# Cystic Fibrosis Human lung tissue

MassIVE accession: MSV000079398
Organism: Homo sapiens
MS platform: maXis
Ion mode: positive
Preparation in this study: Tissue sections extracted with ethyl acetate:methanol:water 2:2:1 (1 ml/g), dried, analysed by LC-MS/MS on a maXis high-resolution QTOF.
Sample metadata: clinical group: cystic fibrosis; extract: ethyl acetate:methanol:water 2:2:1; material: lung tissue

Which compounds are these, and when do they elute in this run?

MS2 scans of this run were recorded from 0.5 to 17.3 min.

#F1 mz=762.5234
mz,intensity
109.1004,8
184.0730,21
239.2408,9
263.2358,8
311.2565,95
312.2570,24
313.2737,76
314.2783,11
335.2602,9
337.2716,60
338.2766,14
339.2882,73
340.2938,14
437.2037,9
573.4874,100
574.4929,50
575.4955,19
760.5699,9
The ion is C40H77NO10P+. Observed at 12.2 min.

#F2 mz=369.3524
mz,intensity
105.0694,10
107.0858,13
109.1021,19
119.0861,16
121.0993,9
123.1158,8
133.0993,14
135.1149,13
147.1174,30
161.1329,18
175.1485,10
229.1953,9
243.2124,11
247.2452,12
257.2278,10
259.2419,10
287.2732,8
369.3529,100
The ion is C27H45+. Class: Steroids and steroid derivatives. Observed at 13.5 min.

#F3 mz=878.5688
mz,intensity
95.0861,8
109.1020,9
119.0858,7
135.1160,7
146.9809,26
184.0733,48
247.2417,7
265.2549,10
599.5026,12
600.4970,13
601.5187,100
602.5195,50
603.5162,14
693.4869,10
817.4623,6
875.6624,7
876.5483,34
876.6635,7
The ion is C45H85NO13P+. Observed at 12.2 min.

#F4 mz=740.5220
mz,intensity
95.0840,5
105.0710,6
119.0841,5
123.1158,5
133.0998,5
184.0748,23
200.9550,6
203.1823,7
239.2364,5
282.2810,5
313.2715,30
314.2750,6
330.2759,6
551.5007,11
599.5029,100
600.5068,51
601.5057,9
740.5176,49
The ion is C41H75NO8P+. Observed at 13.6 min.

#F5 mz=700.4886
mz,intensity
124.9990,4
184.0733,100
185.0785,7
The ion is C36H72NNaO8P+. This ion alone may not settle the call. Observed at 15.5 min.

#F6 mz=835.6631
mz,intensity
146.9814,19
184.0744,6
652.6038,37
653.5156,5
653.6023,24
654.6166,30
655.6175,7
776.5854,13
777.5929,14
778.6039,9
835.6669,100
[M+Na]+ of SM 42:2;O2, C47H93N2O6P. Observed at 11.4 min.

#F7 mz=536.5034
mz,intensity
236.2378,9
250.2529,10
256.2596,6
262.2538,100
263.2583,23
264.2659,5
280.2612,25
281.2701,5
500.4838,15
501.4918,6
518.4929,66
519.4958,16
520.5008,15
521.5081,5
Ion C34H66NO3+, likely [M+H]+ of C34H65NO3; structure open. Observed at 13.3 min.

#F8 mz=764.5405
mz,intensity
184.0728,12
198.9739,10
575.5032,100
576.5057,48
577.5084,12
PG 34:2, C40H75O10P, [M+NH4]+; phosphatidylglycerol (or its isomer BMP) by its class-specific fragments. Observed at 12.4 min.

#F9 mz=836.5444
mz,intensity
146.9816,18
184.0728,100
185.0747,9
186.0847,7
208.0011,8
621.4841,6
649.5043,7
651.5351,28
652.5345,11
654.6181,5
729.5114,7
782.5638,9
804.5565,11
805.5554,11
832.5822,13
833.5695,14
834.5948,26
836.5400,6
Ion C46H79NO10P+, likely [M+H]+ of C46H78NO10P; structure open. Class: Glycerophospholipids. Observed at 16.0 min.

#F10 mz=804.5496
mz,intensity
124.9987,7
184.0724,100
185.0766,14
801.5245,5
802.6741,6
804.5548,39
PC 38:7, C46H78NO8P, [M+H]+; phosphatidylcholine by its class-specific fragments. Only the total of carbons and double bonds is known. Observed at 12.1 min.

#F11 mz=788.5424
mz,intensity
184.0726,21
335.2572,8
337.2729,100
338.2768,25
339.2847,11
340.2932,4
The ion is C42H79NO10P+. Observed at 11.9 min.

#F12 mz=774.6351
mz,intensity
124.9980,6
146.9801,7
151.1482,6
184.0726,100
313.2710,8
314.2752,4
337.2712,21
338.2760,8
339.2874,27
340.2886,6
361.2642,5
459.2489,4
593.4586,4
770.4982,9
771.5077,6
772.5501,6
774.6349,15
Ion C44H89NO7P+, likely [M+H]+ of C44H88NO7P; structure open. Observed at 12.2 min.

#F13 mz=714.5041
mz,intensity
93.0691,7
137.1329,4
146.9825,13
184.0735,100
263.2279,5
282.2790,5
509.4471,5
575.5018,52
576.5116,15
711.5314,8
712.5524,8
The ion is C37H74NNaO8P+. This ion alone may not settle the call. Observed at 15.5 min.

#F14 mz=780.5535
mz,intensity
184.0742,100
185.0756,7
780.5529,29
phosphatidylcholine; PC 36:5; C44H78NO8P; [M+H]+. Observed at 13.0 min.

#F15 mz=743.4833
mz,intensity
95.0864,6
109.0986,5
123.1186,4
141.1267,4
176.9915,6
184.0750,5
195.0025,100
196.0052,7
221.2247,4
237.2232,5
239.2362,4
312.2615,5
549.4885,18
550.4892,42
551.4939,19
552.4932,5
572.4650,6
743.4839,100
Ion C38H73NaO10P+, likely [M+Na]+ of C38H73O10P; structure open. Observed at 12.4 min.

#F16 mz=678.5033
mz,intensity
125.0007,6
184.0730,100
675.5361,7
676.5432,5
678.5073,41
Ion C36H73NO8P+, likely [M+H]+ of C36H72NO8P; structure open. Class: Glycerophospholipids. Observed at 15.6 min.

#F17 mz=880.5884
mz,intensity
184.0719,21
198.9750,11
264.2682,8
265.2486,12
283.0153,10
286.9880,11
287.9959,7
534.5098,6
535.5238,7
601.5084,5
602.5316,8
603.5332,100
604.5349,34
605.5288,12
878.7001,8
Lipid: PI 36:2 (C45H83O13P, [M+NH4]+). Observed at 12.6 min.

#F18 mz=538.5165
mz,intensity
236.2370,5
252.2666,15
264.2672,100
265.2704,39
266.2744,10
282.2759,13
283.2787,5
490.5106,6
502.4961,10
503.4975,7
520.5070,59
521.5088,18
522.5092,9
C34H67NO3, seen as [M+H]+: Cer 18:1;O2/16:0. Observed at 15.8 min.

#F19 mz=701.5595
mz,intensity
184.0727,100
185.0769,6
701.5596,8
Ion C39H78N2O6P+, likely [M+H]+ of C39H77N2O6P; structure open. Observed at 15.5 min.

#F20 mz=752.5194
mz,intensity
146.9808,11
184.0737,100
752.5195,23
The ion is C40H76NNaO8P+. This ion alone may not settle the call. Observed at 15.4 min.

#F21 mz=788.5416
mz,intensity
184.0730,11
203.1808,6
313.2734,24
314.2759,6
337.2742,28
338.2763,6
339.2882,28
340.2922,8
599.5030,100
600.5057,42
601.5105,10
Fragments are those of a phosphatidylglycerol (or its isomer BMP). Mass fits PG 36:4, C42H75O10P, as [M+NH4]+. Observed at 12.3 min.

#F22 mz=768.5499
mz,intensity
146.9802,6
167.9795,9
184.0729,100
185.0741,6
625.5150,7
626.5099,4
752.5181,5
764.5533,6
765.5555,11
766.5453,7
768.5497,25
Ion C43H79NO8P+, likely [M+H]+ of C43H78NO8P; structure open. Observed at 15.5 min.

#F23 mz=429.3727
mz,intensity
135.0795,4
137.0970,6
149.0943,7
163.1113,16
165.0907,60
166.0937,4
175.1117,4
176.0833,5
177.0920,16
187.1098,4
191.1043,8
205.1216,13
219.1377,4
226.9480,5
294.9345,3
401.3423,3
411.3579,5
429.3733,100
The ion is C29H49O2+. Observed at 12.8 min.
Chance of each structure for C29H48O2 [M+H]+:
- 0.26 Cc1c(C)c2c(c(C)c1O)CCC(C)(C=CCC(C)CCCC(C)CCCC(C)C)O2
- 0.74 something else

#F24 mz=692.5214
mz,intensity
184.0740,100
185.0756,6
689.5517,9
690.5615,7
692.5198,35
phosphatidylcholine; PC 29:0; C37H74NO8P; [M+H]+. Sum composition; the individual chains are not resolved. Observed at 15.6 min.

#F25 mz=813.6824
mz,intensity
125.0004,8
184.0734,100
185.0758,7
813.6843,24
[M+H]+ of SM 42:2;O2, C47H93N2O6P. Observed at 11.4 min.

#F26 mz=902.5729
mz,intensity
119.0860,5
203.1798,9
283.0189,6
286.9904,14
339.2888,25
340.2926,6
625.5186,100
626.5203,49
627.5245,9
Level 3: PI 38:5 | C47H81O13P | [M+NH4]+. Observed at 12.0 min.

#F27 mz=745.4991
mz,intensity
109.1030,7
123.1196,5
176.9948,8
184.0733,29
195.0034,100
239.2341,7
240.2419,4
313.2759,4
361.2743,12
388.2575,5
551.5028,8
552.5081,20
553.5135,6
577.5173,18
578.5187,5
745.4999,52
[M+Na]+ of C38H75O10P. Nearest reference: PG 16:0_16:0; the fit is partial. Observed at 13.0 min.

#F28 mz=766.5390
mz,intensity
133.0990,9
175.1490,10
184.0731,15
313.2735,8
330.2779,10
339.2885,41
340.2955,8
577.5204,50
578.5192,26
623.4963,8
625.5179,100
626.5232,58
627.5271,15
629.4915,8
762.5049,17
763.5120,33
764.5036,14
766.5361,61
The ion is C43H77NO8P+. Observed at 13.7 min.

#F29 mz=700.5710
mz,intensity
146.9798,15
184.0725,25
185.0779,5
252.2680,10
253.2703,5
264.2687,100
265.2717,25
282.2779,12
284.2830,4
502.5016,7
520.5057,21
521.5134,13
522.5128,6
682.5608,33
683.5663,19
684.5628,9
HexCer 18:1;O2/16:0, C40H77NO8, [M+H]+; hexosylceramide by its class-specific fragments. Observed at 12.7 min.

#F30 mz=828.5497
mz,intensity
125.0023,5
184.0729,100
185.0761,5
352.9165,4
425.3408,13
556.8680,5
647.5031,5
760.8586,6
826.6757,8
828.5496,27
Lipid: PC 40:9 (C48H78NO8P, [M+H]+). Observed at 11.9 min.

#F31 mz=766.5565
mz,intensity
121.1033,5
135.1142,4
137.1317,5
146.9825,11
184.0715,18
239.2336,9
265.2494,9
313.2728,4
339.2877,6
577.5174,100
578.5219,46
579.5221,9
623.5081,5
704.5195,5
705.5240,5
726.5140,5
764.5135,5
Ion C40H81NO10P+, likely [M+NH4]+ of C40H77O10P; structure open. Observed at 13.5 min.
